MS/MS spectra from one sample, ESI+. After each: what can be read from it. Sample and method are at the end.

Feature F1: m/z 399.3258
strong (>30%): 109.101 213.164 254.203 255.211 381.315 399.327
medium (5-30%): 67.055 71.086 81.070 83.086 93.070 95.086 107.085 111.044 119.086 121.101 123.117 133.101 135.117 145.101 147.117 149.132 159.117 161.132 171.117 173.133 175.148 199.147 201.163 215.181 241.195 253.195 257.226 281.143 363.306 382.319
The ion is C27H43O2+. Likely class: Steroids and steroid derivatives. Confidence 1.00. RT 5.9 min.
Assigned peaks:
- 67.055: C5H7+
- 71.086: C5H11+
- 81.070: C6H9+
- 83.086: C6H11+
- 93.070: C7H9+
- 95.086: C7H11+
- 107.085: C8H11+
- 109.101: C8H13+
- 111.044: C6H7O2+
- 119.086: C9H11+
- 121.101: C9H13+
- 123.117: C9H15+
- 133.101: C10H13+
- 135.117: C10H15+
- 145.101: C11H13+
- 147.117: C11H15+
- 149.132: C11H17+
- 159.117: C12H15+
- 161.132: C12H17+
- 171.117: C13H15+
- 173.133: C13H17+
- 175.148: C13H19+
- 201.163: C15H21+
- 213.164: C16H21+
- 215.181: C16H23+
- 241.195: C18H25+
- 253.195: C19H25+
- 254.203: C19H26+•
- 255.211: C19H27+
- 257.226: C19H29+
- 363.306: C27H39+ loss of 2 H2O
- 381.315: C27H41O+ loss of H2O
- 399.327: C27H43O2+ precursor

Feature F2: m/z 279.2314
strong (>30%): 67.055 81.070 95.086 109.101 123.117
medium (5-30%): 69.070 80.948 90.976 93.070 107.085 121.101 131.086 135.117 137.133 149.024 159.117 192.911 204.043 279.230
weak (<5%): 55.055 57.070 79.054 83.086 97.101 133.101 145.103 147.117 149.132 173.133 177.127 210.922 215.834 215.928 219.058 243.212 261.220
The ion is C18H31O2+. Likely class: Fatty Acyls. Confidence 1.00. RT 7.5 min.
Assigned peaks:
- 55.055: C4H7+
- 67.055: C5H7+
- 69.070: C5H9+
- 79.054: C6H7+
- 81.070: C6H9+
- 93.070: C7H9+
- 95.086: C7H11+
- 97.101: C7H13+
- 107.085: C8H11+
- 109.101: C8H13+
- 121.101: C9H13+
- 123.117: C9H15+
- 131.086: C10H11+
- 135.117: C10H15+
- 137.133: C10H17+
- 279.230: C18H31O2+ precursor

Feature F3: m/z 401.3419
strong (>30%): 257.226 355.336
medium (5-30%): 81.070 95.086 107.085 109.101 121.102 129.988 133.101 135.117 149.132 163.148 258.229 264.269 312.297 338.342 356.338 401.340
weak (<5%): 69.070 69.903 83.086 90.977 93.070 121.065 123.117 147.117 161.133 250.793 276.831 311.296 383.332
The ion is C27H45O2+. Likely class: Steroids and steroid derivatives. Confidence 0.99. RT 7.6 min.
Assigned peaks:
- 69.070: C5H9+
- 81.070: C6H9+
- 83.086: C6H11+
- 93.070: C7H9+
- 95.086: C7H11+
- 107.085: C8H11+
- 109.101: C8H13+
- 121.065: C8H9O+
- 121.102: C9H13+
- 133.101: C10H13+
- 135.117: C10H15+
- 147.117: C11H15+
- 149.132: C11H17+
- 161.133: C12H17+
- 163.148: C12H19+
- 257.226: C19H29+
- 311.296: C20H39O2+ loss of C7H6
- 355.336: C26H43+ loss of CH2O2
- 401.340: C27H45O2+ precursor

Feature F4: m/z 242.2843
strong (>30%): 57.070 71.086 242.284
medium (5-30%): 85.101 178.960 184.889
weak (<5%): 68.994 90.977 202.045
The ion is C16H36N+. Likely class: Organonitrogen compounds. Confidence 1.00. RT 7.8 min.
Assigned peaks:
- 57.070: C4H9+
- 71.086: C5H11+
- 85.101: C6H13+
- 242.284: C16H36N+ precursor

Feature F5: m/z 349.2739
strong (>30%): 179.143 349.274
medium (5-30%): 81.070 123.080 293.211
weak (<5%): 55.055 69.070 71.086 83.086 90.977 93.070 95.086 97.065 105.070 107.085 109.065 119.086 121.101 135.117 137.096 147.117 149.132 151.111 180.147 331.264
The ion is C22H37O3+. Confidence 0.99. RT 7.9 min.
Assigned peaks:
- 81.070: C6H9+
- 95.086: C7H11+
- 121.101: C9H13+
- 123.080: C8H11O+
- 135.117: C10H15+
- 179.143: C12H19O+
- 293.211: C18H29O3+ loss of C4H8
- 331.264: C22H35O2+ loss of H2O
- 349.274: C22H37O3+ precursor

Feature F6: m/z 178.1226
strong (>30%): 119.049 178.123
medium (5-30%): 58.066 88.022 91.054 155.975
The ion is C11H16NO+. Confidence 1.00. RT 8.1 min.
Assigned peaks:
- 58.066: C3H8N+
- 91.054: C7H7+ loss of C4H9NO
- 119.049: C8H7O+ loss of C3H9N
- 178.123: C11H16NO+ precursor
Candidates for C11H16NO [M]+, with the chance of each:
- (3-formylphenyl)methyl-trimethylazanium, C[N+](C)(C)Cc1cccc(C=O)c1 (0.34)
- (2-formylphenyl)methyl-trimethylazanium, C[N+](C)(C)Cc1ccccc1C=O (0.27)
- trimethyl(phenacyl)azanium, C[N+](C)(C)CC(=O)c1ccccc1 (0.16)
- (4-formylphenyl)methyl-trimethylazanium, C[N+](C)(C)Cc1ccc(C=O)cc1 (0.04)
- none of these (0.19)

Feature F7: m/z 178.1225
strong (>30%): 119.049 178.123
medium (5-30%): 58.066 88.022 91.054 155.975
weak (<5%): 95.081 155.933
The ion is C11H16NO+. Confidence 1.00. RT 8.6 min.
Assigned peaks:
- 58.066: C3H8N+
- 91.054: C7H7+ loss of C4H9NO
- 119.049: C8H7O+ loss of C3H9N
- 178.123: C11H16NO+ precursor
Candidates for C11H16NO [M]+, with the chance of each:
- (3-formylphenyl)methyl-trimethylazanium, C[N+](C)(C)Cc1cccc(C=O)c1 (0.34)
- (2-formylphenyl)methyl-trimethylazanium, C[N+](C)(C)Cc1ccccc1C=O (0.27)
- trimethyl(phenacyl)azanium, C[N+](C)(C)CC(=O)c1ccccc1 (0.16)
- (4-formylphenyl)methyl-trimethylazanium, C[N+](C)(C)Cc1ccc(C=O)cc1 (0.04)
- none of these (0.19)

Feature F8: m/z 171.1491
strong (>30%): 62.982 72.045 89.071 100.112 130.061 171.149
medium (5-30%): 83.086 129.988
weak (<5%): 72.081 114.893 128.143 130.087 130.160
C9H19N2O+; most likely C9H18N2O as [M+H]+. No structure assigned. Confidence 0.94. RT 9.1 min.
Assigned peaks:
- 72.045: C3H6NO+ loss of C6H13N
- 72.081: C4H10N+ loss of C5H9NO
- 83.086: C6H11+ loss of C3H8N2O
- 89.071: C3H9N2O+ loss of C6H10
- 100.112: C6H14N+ loss of C3H5NO
- 171.149: C9H19N2O+ precursor

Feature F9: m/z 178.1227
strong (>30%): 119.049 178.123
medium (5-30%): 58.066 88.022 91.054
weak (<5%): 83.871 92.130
The ion is C11H16NO+. Confidence 1.00. RT 9.2 min.
Assigned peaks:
- 58.066: C3H8N+
- 91.054: C7H7+ loss of C4H9NO
- 119.049: C8H7O+ loss of C3H9N
- 178.123: C11H16NO+ precursor
Candidates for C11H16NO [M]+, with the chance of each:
- (3-formylphenyl)methyl-trimethylazanium, C[N+](C)(C)Cc1cccc(C=O)c1 (0.34)
- (2-formylphenyl)methyl-trimethylazanium, C[N+](C)(C)Cc1ccccc1C=O (0.27)
- trimethyl(phenacyl)azanium, C[N+](C)(C)CC(=O)c1ccccc1 (0.16)
- (4-formylphenyl)methyl-trimethylazanium, C[N+](C)(C)Cc1ccc(C=O)cc1 (0.04)
- none of these (0.19)
